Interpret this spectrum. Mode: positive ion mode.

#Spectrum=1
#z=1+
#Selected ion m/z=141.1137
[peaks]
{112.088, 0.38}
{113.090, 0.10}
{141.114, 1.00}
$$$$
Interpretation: Ion C6H13N4+, likely [M+H]+ of C6H12N4; structure open. Estimated probability 0.96. RT 555 s.
Ranked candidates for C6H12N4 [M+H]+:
- Methenamine, C1N2CN3CN1CN(C2)C3 (0.30)
- other (0.70)

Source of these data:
Species: Homo sapiens
MS platform: maXis
Material: skin swab
Dataset: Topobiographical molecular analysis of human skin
